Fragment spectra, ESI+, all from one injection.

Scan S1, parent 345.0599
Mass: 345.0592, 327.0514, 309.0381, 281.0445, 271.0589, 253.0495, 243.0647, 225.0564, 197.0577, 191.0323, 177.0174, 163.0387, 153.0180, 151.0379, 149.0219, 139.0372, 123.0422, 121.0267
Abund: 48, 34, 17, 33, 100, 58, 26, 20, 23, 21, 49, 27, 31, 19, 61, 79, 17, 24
label: C17H13O8+ precursor, -, C17H9O6+ loss of 2 H2O, -, C15H11O5+ loss of C2H2O3, -, C14H11O4+ loss of C3H2O4, -, C13H9O2+ loss of C4H4O6, C10H7O4+ loss of C7H6O4, C9H5O4+ loss of C8H8O4, -, C7H5O4+ loss of C10H8O4, C8H7O3+ loss of C9H6O5, C8H5O3+ loss of C9H8O5, C7H7O3+, C7H7O2+, C7H5O2+
What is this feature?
C17H13O8+; most likely C17H12O8 as [M+H]+. No structure assigned. Retention time: 2.9 min.

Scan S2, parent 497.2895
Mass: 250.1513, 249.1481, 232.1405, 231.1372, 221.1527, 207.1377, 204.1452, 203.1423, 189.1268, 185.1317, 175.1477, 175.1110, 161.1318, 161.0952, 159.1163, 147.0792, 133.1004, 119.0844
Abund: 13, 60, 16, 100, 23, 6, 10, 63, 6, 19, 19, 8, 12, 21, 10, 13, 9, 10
label: -, -, -, C15H19O2+, C14H21O2+, -, -, C14H19O+, C13H17O+, C14H17+, C13H19+, C12H15O+, C12H17+, C11H13O+, C12H15+, C10H11O+, C10H13+, C9H11+
Identity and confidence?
Ion formula C30H41O6+; adduct and structure open. Retention time: 3.6 min.

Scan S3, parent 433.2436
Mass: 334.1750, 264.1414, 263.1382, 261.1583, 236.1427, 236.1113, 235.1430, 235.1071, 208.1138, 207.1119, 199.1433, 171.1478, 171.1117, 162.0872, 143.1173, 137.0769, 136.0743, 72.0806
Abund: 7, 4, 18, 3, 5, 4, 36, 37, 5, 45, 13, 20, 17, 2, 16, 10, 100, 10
label: -, -, C14H19N2O3+ loss of C8H14N2O2, -, C17H18N+ loss of C5H15N3O5, -, C13H19N2O2+ loss of C9H14N2O3, C12H15N2O3+ loss of C10H18N2O2, -, C11H15N2O2+, C10H19N2O2+, C9H19N2O+, C8H15N2O2+, -, C7H15N2O+, -, C8H10NO+, C4H10N+
What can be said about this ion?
C22H33N4O5+; most likely C22H32N4O5 as [M+H]+. No structure assigned. Likely class: Carboxylic acids and derivatives. Retention time: 3.7 min.
Candidates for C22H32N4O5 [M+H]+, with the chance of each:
  CC1NC(=O)C(Cc2ccc(O)cc2)NC(=O)C(C(C)C)NC(=O)C(C(C)C)NC1=O (in silico): 9%
  CC1NC(=O)C(C(C)C)NC(=O)C(C(C)C)NC(=O)C(Cc2ccc(O)cc2)NC1=O (in silico): 8%
  other: 83%

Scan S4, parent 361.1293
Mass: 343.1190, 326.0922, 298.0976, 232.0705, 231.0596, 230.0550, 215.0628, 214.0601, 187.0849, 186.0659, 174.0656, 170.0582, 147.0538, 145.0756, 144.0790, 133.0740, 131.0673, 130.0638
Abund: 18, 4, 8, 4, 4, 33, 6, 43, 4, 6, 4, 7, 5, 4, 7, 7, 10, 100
label: -, -, -, C11H10N3O3+ loss of C9H7N, -, C11H8N3O3+ loss of C9H9N, -, C11H8N3O2+ loss of C9H9NO, C11H11N2O+ loss of C9H6N2O2, -, -, C11H8NO+ loss of C9H9N3O2, C8H7N2O+, -, C10H10N+, C8H9N2+, -, C9H8N+
Annotation?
C20H17N4O3+; most likely C20H16N4O3 as [M+H]+. No structure assigned. Likely class: Diazanaphthalenes. Retention time: 3.6 min.
Candidates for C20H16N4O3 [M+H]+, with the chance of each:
  3-Hydroxyglyantrypine, O=C1NC(O)c2nc3ccccc3c(=O)n2C1Cc1c[nH]c2ccccc12: 49%
  Versiquinazoline I, O=c1c2cccc(O)c2nc2n1C(Cc1c[nH]c3ccccc13)C(O)=NC2: 7%
  other: 44%

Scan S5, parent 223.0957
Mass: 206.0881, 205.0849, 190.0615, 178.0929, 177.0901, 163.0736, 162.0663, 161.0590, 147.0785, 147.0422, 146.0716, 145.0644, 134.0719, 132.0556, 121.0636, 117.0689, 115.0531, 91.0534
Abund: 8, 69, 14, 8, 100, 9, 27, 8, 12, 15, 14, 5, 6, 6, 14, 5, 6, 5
label: -, C12H13O3+ loss of H2O, C11H10O3+•, -, C11H13O2+ loss of CH2O2, C10H11O2+ loss of C2H4O2, C10H10O2+•, C10H9O2+ loss of C2H6O2, C10H11O+ loss of C2H4O3, C9H7O2+ loss of C3H8O2, C10H10O+•, C10H9O+ loss of C2H6O3, -, -, C8H9O+ loss of C4H6O3, C9H9+ loss of C3H6O4, C9H7+ loss of C3H8O4, C7H7+ loss of C5H8O4
Annotation?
C12H15O4+; most likely C12H14O4 as [M+H]+. No structure assigned. Retention time: 3.4 min.
Candidates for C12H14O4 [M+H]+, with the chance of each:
  dimecrotic acid, COc1ccc(C(C)=CC(=O)O)c(OC)c1: 34%
  3-ethyl-5,7-dimethoxy-3H-2-benzofuran-1-one, CCC1OC(=O)c2c(OC)cc(OC)cc21: 9%
  COc1cc2c(c(OC)c1)C(=O)OC(C)C2: 5%
  5,7-dimethoxy-3,3-dimethyl-2-benzofuran-1-one, COc1cc(OC)c2c(c1)C(C)(C)OC2=O: 3%
  other: 49%

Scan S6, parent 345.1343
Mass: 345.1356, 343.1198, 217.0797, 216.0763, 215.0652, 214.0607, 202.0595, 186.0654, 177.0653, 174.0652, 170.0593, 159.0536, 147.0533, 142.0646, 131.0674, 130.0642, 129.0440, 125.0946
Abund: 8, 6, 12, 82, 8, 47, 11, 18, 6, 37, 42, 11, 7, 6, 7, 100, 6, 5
label: C20H17N4O2+ precursor, -, -, C11H10N3O2+ (*C1C(O)=NCc2nc3ccccc3c(=O)n21), -, C11H8N3O2+ (*C1C(O)=NCc2nc3ccccc3c(=O)n21), C10H8N3O2+ loss of C10H9N, C10H8N3O+ loss of C10H9NO, C9H9N2O2+ loss of C11H8N2, C9H8N3O+ loss of C11H9NO, C11H8NO+ loss of C9H9N3O, C9H7N2O+ loss of C11H10N2O, C8H7N2O+ loss of C12H10N2O, C10H8N+, -, C9H8N+ indolylmethyl (quinolinium), C8H5N2+, -
Best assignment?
Putatively Glyantrypine (C20H16N4O2, [M+H]+): n1c2n(c(=O)c3ccccc13)C(Cc1c[nH]c3ccccc13)C(O)=NC2. (Diazanaphthalenes). Retention time: 3.6 min.

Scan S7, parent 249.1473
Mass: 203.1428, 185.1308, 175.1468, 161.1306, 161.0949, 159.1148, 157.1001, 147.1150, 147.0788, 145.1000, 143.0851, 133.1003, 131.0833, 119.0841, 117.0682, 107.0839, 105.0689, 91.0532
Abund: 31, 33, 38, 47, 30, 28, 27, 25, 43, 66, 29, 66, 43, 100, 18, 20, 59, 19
label: -, C14H17+ loss of CH2O2 + H2O, C13H19+ loss of C2H2O3, C12H17+ loss of C3H4O3, C11H13O+ loss of C4H8O2, C12H15+ loss of C3H6O3, C12H13+ loss of C3H8O3, C11H15+ loss of C4H6O3, C10H11O+ loss of C5H10O2, C11H13+ loss of C4H8O3, C11H11+ loss of C4H10O3, C10H13+ loss of C5H8O3, -, C9H11+ loss of C6H10O3, C9H9+ loss of C6H12O3, C8H11+ loss of C7H10O3, C8H9+ loss of C7H12O3, C7H7+ loss of C8H14O3
Identity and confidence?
Ion formula C15H21O3+; adduct and structure open. Likely class: Prenol lipids. Retention time: 3.7 min.

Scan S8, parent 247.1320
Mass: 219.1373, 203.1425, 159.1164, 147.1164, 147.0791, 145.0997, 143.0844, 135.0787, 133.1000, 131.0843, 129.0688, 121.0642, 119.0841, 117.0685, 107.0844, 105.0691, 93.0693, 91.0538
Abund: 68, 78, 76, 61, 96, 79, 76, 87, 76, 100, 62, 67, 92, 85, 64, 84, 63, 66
label: C14H19O2+ loss of CO, C14H19O+ loss of CO2, C12H15+ loss of C3H4O3, C11H15+ loss of C4H4O3, C10H11O+ loss of C5H8O2, C11H13+ loss of C4H6O3, C11H11+ loss of C4H8O3, C9H11O+ loss of C6H8O2, C10H13+ loss of C5H6O3, C10H11+ loss of C5H8O3, C10H9+ loss of C5H10O3, C8H9O+ loss of C7H10O2, C9H11+ loss of C6H8O3, C9H9+ loss of C6H10O3, C8H11+ loss of C7H8O3, C8H9+ loss of C7H10O3, C7H9+ loss of C8H10O3, C7H7+ loss of C8H12O3
Best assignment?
Ion formula C15H19O3+; adduct and structure open. Retention time: 3.9 min.

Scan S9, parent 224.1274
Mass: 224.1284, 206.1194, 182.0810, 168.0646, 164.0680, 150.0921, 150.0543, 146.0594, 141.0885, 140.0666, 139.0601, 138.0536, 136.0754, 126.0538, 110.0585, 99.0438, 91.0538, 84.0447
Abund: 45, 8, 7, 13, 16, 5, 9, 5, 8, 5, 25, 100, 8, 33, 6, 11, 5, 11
label: C12H18NO3+ precursor, -, -, C8H10NO3+ loss of C4H8, -, -, C8H8NO2+ loss of C4H10O, C9H8NO+ loss of C3H10O2, -, -, -, C7H8NO2+ loss of C5H10O, C8H10NO+ loss of C4H8O2, C6H8NO2+ loss of C6H10O, C6H8NO+ loss of C6H10O2, C5H7O2+ loss of C7H11NO, C7H7+ loss of C5H11NO3, -
Which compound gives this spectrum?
Ion formula C12H18NO3+; adduct and structure open. Retention time: 2.9 min.

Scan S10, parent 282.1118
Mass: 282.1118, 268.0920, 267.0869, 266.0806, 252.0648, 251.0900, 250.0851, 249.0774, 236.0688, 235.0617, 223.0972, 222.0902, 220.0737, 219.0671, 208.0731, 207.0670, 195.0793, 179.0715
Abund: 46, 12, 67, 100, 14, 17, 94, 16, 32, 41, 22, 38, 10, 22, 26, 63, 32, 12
label: C17H16NO3+ precursor, -, C16H13NO3+•, C16H12NO3+ loss of CH4, C15H10NO3+ loss of C2H6, -, C16H12NO2+ loss of CH4O, C16H11NO2+•, C15H10NO2+ loss of C2H6O, C15H9NO2+•, C15H13NO+•, C15H12NO+ loss of C2H4O2, C15H10NO+ loss of C2H6O2, C15H9NO+•, -, C14H9NO+•, C14H11O+ loss of C3H5NO2, C13H9N+•
What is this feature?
C17H16NO3+; most likely C17H15NO3 as [M+H]+. No structure assigned. Retention time: 3.5 min.

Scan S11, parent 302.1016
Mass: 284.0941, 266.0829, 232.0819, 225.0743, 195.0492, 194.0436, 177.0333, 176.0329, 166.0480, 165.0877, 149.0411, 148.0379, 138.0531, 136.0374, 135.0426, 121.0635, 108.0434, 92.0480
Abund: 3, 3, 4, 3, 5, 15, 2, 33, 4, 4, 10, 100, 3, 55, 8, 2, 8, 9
label: -, -, -, -, -, C9H8NO4+ loss of C7H8O, -, C9H6NO3+ loss of C7H10O2, -, -, -, C8H6NO2+ loss of C8H10O3, -, C7H6NO2+ loss of C9H10O3, C8H7O2+ loss of C8H9NO3, -, C6H6NO+ loss of C10H10O4, C6H6N+
Annotation?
C16H16NO5+; most likely C16H15NO5 as [M+H]+. No structure assigned. Retention time: 2.8 min.

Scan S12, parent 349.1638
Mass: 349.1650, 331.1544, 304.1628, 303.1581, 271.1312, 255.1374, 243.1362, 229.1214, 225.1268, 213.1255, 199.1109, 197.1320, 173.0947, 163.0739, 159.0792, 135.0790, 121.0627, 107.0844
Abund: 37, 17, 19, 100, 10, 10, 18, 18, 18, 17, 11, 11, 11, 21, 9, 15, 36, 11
label: C19H25O6+ precursor, -, -, C18H23O4+ loss of CH2O2, C17H19O3+ loss of C2H6O3, C17H19O2+ loss of C2H6O4, C16H19O2+ loss of C3H6O4, C15H17O2+ loss of C4H8O4, C16H17O+ loss of C3H8O5, C15H17O+ loss of C4H8O5, C14H15O+ loss of C5H10O5, C15H17+ loss of C4H8O6, C12H13O+ loss of C7H12O5, C10H11O2+ loss of C9H14O4, C11H11O+ loss of C8H14O5, C9H11O+, -, C8H11+
What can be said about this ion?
C19H25O6+; most likely C19H24O6 as [M+H]+. No structure assigned. Retention time: 3.5 min.

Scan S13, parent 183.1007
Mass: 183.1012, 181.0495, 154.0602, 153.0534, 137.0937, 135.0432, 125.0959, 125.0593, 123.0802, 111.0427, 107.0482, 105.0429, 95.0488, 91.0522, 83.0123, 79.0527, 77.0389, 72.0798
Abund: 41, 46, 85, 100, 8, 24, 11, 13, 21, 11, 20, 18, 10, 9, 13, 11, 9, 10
label: C10H15O3+ precursor, -, C8H10O3+•, C8H9O3+ loss of C2H6, -, C8H7O2+ loss of C2H8O, C8H13O+ loss of C2H2O2, C7H9O2+ loss of C3H6O, C8H11O+ loss of C2H4O2, C6H7O2+ loss of C4H8O, C7H7O+ loss of C3H8O2, -, C6H7O+ loss of C4H8O2, -, C4H3O2+ loss of C6H12O, C6H7+ loss of C4H8O3, C6H5+ loss of C4H10O3, -
What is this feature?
C10H15O3+; most likely C10H14O3 as [M+H]+. No structure assigned. Retention time: 3.4 min.
Candidates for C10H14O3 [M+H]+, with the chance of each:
  Germicidin C, CCC(C)c1cc(O)c(C)c(=O)o1: 30%
  4-hydroxy-3,6-dimethyl-5-propylpyran-2-one, CCCc1c(C)oc(=O)c(C)c1O: 10%
  other: 60%

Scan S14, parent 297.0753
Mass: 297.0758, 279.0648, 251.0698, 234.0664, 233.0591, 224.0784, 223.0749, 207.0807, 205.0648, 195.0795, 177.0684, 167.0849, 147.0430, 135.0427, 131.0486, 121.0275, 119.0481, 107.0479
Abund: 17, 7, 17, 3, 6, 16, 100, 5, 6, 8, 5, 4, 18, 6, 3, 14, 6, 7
label: C17H13O5+ precursor, -, C16H11O3+ loss of CH2O2, -, C16H9O2+ loss of CH2O2 + H2O, -, C15H11O2+ loss of C2H2O3, -, -, C14H11O+ loss of C3H2O4, C14H9+ loss of C3H4O5, C13H11+ loss of C4H2O5, C9H7O2+ coumaroyl acylium, C8H7O2+ loss of C9H6O3, C9H7O+ loss of C8H6O4, C7H5O2+ loss of C10H8O3, C8H7O+ loss of C9H6O4, C7H7O+ loss of C10H6O4
Best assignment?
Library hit: c1cc(C=C2OC(=O)C(c3ccc(O)cc3)C2=O)ccc1O; C17H12O5; [M+H]+. Retention time: 3.6 min.

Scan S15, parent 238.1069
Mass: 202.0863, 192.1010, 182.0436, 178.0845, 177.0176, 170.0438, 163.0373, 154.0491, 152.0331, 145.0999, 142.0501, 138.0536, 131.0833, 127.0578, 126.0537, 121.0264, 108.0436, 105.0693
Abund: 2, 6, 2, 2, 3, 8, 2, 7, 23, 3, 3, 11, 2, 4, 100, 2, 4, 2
label: -, C11H14NO2+ loss of CH2O2, -, -, -, C7H8NO4+ loss of C5H8, -, C7H8NO3+ loss of C5H8O, C7H6NO3+ loss of C5H10O, -, -, C7H8NO2+ loss of C5H8O2, -, -, C6H8NO2+ loss of C6H8O2, -, C6H6NO+ loss of C6H10O3, -
What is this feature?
C12H16NO4+; most likely C12H15NO4 as [M+H]+. No structure assigned. Retention time: 3.2 min.
Candidates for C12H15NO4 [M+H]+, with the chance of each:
  CC1=CC(=O)C2(OC2C(=O)CC(C)C)C(=O)N1: 28%
  Isoflavipucine, Cc1cc2c(c(O)n1)OC(C(=O)CC(C)C)O2: 9%
  Fruit rot toxin A, CCC(C)C(=O)C1OC12C(=O)C=C(C)N=C2O: 4%
  other: 59%

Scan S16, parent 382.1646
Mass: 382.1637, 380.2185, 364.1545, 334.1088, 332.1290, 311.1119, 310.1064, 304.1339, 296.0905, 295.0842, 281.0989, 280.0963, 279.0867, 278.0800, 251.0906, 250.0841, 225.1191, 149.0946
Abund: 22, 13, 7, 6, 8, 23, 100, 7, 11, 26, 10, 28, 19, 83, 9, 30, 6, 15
label: C22H24NO5+ precursor, -, -, -, -, -, C18H16NO4+ loss of C4H8O, -, C17H14NO4+ loss of C5H10O, -, -, -, C17H13NO3+•, C17H12NO3+ loss of C5H12O2, C13H15O5+ loss of C9H9N, C16H12NO2+ loss of C6H12O3, -, C10H13O+
What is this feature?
Ion formula C22H24NO5+; adduct and structure open. Retention time: 3.5 min.

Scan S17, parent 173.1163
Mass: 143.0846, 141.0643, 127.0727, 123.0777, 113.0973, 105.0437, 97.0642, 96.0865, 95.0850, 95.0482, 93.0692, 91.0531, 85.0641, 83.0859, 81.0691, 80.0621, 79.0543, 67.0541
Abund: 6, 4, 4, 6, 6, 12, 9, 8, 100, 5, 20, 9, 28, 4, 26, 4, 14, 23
label: -, -, -, -, -, -, C6H9O+ loss of C3H8O2, -, C7H11+ loss of C2H6O3, C6H7O+ loss of C3H10O2, C7H9+ loss of C2H8O3, C7H7+ loss of C2H10O3, C5H9O+ loss of C4H8O2, -, C6H9+ loss of C3H8O3, -, C6H7+ loss of C3H10O3, C5H7+ loss of C4H10O3
What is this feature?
Ion formula C9H17O3+; adduct and structure open. Retention time: 3.2 min.

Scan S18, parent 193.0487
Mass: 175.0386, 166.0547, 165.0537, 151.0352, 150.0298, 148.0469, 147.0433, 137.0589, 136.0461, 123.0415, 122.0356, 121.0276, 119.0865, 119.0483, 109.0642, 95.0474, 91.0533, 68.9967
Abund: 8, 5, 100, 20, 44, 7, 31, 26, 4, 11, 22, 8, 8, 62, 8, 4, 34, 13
label: C10H7O3+ loss of H2O, -, C9H9O3+ loss of CO, -, C8H6O3+•, -, C9H7O2+ loss of CH2O2, C8H9O2+ loss of C2O2, -, -, C7H6O2+•, C7H5O2+ loss of C3H4O2, -, C8H7O+ loss of C2H2O3, C7H9O+ loss of C3O3, C6H7O+ loss of C4H2O3, C7H7+ loss of C3H2O4, C3HO2+ loss of C7H8O2
What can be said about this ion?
Ion formula C10H9O4+; adduct and structure open. Retention time: 2.6 min.

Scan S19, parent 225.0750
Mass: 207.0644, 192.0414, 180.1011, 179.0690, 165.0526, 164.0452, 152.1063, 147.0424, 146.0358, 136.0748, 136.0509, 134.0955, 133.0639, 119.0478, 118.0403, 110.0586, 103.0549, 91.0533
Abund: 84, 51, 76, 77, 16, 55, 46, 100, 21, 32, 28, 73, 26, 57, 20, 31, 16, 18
label: C11H11O4+ loss of H2O, -, -, C10H11O3+ loss of CH2O2, C9H9O3+ loss of C2H4O2, C9H8O3+•, -, C9H7O2+ loss of C2H6O3, C9H6O2+•, -, C8H8O2+•, -, C9H9O+ loss of C2H4O4, C8H7O+ loss of C3H6O4, C8H6O+•, -, -, C7H7+ loss of C4H6O5
Which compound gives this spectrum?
Ion formula C11H13O5+; adduct and structure open. Retention time: 2.7 min.
Candidates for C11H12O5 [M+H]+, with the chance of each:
  COc1c(O)cc2c(c1O)C(=O)OC(C)C2: 14%
  5,7-dihydroxy-O-methylmellein, COc1c(O)cc(O)c2c1C(=O)OC(C)C2: 5%
  Sinapic acid, COc1cc(C=CC(=O)O)cc(OC)c1O: 3%
  other: 78%

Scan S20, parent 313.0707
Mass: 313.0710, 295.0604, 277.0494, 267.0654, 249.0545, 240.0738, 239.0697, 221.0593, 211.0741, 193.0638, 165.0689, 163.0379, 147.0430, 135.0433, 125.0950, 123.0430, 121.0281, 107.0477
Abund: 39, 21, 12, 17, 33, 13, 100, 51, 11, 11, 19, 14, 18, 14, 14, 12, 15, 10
label: C17H13O6+ precursor, -, -, -, -, -, C15H11O3+ loss of C2H2O3, -, C14H11O2+ loss of C3H2O4, C14H9O+ loss of C3H4O5, C13H9+ loss of C4H4O6, C9H7O3+ loss of C8H6O3, C9H7O2+ loss of C8H6O4, C8H7O2+ loss of C9H6O4, -, C7H7O2+ loss of C10H6O4, C7H5O2+ loss of C10H8O4, C7H7O+
What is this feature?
C17H13O6+; most likely C17H12O6 as [M+H]+. No structure assigned. Retention time: 3.3 min.

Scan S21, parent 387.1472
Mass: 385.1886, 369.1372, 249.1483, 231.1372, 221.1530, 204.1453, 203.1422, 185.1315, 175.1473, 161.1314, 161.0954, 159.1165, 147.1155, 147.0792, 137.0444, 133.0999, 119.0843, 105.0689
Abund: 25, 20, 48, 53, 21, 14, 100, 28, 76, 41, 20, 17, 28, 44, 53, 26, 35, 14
label: -, -, -, C15H19O2+ loss of C3H8O5S, C14H21O2+ loss of C4H6O5S, -, C14H19O+ loss of C4H8O6S, C14H17+, C13H19+, C12H17+, C11H13O+, C12H15+, C11H15+, C10H11O+, -, C10H13+, C9H11+, C8H9+
What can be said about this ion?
C18H27O7S+; most likely C18H26O7S as [M+H]+. No structure assigned. Retention time: 3.4 min.

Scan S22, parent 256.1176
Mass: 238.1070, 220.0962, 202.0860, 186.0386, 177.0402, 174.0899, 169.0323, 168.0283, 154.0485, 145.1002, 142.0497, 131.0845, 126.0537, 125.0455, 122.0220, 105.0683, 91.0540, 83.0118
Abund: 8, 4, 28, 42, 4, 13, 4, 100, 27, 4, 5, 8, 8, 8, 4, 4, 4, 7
label: -, -, -, C7H8NO5+ loss of C5H10, -, C11H12NO+ loss of CH6O4, -, C7H6NO4+ loss of C5H12O, C7H8NO3+ loss of C5H10O2, C11H13+ loss of CH5NO5, C6H8NO3+ loss of C6H10O2, C10H11+ loss of C2H7NO5, C6H8NO2+ loss of C6H10O3, -, C6H4NO2+ loss of C6H14O3, C8H9+ loss of C4H9NO5, C7H7+ loss of C5H11NO5, C4H3O2+ loss of C8H15NO3
Annotation?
C12H18NO5+; most likely C12H17NO5 as [M+H]+. No structure assigned. Retention time: 3.2 min.

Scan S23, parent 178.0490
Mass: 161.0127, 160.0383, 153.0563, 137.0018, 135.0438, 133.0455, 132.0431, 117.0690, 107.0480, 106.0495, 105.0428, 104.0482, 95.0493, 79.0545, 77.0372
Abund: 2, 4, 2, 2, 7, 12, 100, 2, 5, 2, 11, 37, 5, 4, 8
label: -, -, -, -, C8H7O2+ loss of HNCO, -, C8H6NO+ loss of CH2O2, -, C7H7O+ loss of C2HNO2, -, -, C7H6N+ loss of C2H2O3, C6H7O+ loss of C3HNO2, C6H7+ loss of C3HNO3, C6H5+ loss of C3H3NO3
Annotation?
C9H8NO3+; most likely C9H7NO3 as [M+H]+. No structure assigned. Retention time: 3.1 min.

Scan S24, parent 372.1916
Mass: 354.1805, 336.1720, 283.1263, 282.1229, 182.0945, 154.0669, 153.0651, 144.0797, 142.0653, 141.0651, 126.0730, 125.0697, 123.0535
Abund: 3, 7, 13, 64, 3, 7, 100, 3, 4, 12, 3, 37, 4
label: -, -, -, -, -, -, C7H9N2O2+, -, -, C6H9N2O2+, -, C6H9N2O+, C6H7N2O+
Which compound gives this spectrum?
C20H26N3O4+; most likely C20H25N3O4 as [M+H]+. No structure assigned. Retention time: 3.7 min.
Candidates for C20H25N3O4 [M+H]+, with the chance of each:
  COc1nc(C)c(=O)[nH]c1Cc1c[nH]c2c(CC(O)C(C)(C)O)cccc12 (in silico): 14%
  other: 86%

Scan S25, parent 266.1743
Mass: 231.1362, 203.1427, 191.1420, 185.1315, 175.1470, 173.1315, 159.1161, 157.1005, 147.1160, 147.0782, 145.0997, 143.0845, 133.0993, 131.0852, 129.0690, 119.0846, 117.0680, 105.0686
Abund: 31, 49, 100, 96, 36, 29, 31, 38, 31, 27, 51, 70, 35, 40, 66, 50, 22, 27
label: C15H19O2+ loss of H2O + NH3, -, C13H19O+ loss of C2H5NO2, C14H17+ loss of CH7NO3, C13H19+ loss of C2H5NO3, C13H17+ loss of C2H7NO3, C12H15+ loss of C3H9NO3, C12H13+ loss of C3H11NO3, C11H15+ loss of C4H9NO3, -, C11H13+ loss of C4H11NO3, C11H11+ loss of C4H13NO3, C10H13+ loss of C5H11NO3, C10H11+ loss of C5H13NO3, C10H9+ loss of C5H15NO3, C9H11+ loss of C6H13NO3, C9H9+ loss of C6H15NO3, C8H9+ loss of C7H15NO3
Annotation?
Ion formula C15H24NO3+; adduct and structure open. Retention time: 3.0 min.

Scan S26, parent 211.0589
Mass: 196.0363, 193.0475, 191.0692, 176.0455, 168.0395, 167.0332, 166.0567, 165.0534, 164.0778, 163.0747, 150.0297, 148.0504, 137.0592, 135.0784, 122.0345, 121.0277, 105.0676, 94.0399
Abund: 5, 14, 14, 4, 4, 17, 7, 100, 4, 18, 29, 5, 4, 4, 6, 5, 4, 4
label: -, C10H9O4+ loss of H2O, -, -, -, C8H7O4+ loss of C2H4O, -, C9H9O3+ loss of CH2O2, -, -, C8H6O3+•, -, C8H9O2+ loss of C2H2O3, -, -, C7H5O2+ loss of C3H6O3, -, -
Which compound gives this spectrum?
C10H11O5+; most likely C10H10O5 as [M+H]+. No structure assigned. Retention time: 2.8 min.

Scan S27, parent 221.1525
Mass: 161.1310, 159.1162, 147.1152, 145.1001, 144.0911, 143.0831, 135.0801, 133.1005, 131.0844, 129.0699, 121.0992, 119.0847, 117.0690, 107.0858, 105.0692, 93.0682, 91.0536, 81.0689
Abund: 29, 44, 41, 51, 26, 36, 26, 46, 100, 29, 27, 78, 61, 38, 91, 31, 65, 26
label: C12H17+ loss of C2H4O2, C12H15+ loss of C2H6O2, C11H15+ loss of C3H6O2, C11H13+ loss of C3H8O2, -, -, C9H11O+ loss of C5H10O, C10H13+ loss of C4H8O2, C10H11+ loss of C4H10O2, -, C9H13+ loss of C5H8O2, C9H11+ loss of C5H10O2, C9H9+ loss of C5H12O2, -, C8H9+ loss of C6H12O2, C7H9+ loss of C7H12O2, C7H7+ loss of C7H14O2, C6H9+ loss of C8H12O2
Which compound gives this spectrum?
Ion formula C14H21O2+; adduct and structure open. Retention time: 3.9 min.

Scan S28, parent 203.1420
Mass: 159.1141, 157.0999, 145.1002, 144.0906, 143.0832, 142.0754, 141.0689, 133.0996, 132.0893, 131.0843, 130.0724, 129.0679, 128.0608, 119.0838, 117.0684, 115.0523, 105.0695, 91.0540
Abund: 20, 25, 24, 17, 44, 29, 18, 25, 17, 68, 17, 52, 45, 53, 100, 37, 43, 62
label: -, C12H13+ loss of C2H6O, C11H13+ loss of C3H6O, -, -, -, C11H9+ loss of C3H10O, C10H13+ loss of C4H6O, -, C10H11+ loss of C4H8O, -, C10H9+ loss of C4H10O, C10H8+•, C9H11+ loss of C5H8O, C9H9+ loss of C5H10O, C9H7+ loss of C5H12O, C8H9+ loss of C6H10O, C7H7+ loss of C7H12O
What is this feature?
Ion formula C14H19O+; adduct and structure open. Retention time: 3.9 min.

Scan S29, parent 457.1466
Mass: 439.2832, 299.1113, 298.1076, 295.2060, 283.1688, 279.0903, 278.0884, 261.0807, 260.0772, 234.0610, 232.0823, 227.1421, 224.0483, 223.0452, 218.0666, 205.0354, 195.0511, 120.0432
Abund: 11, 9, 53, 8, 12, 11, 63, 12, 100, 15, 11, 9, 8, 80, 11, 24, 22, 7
label: -, -, C18H12N5+ loss of C2H9NO7, -, -, -, -, -, -, C9H8N5O3+, -, C16H19O+, -, C8H7N4O4+, -, -, -, C7H6NO+
Annotation?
C20H21N6O7+; most likely C20H20N6O7 as [M+H]+. No structure assigned. Likely class: Pteridines and derivatives. Retention time: 3.6 min.
Candidates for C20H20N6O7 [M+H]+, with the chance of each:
  Terrelumamide A, COC(=O)c1ccccc1NC(=O)C(NC(=O)c1cnc2c(n1)c(O)nc(=O)n2C)C(C)O: 45%
  Isoterrelumamide A, COC(=O)c1ccccc1NC(=O)C(NC(=O)c1cnc2nc(O)n(C)c(=O)c2n1)C(C)O: 15%
  other: 40%

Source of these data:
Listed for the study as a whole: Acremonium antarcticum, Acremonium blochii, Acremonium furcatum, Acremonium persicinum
Acquired on: impact HD
Study design: Fungal isolates from a culture collection were grown on a Cheerios-based medium and profiled by LC-MS/MS for molecular networking. The runs include many fungal isolates, medium-only Cheerios controls, blanks and pooled QC.
Preparation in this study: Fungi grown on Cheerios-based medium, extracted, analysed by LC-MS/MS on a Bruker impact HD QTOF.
Medium: Cheerios-based medium
Method: LC-MS/MS, Bruker impact HD
Study: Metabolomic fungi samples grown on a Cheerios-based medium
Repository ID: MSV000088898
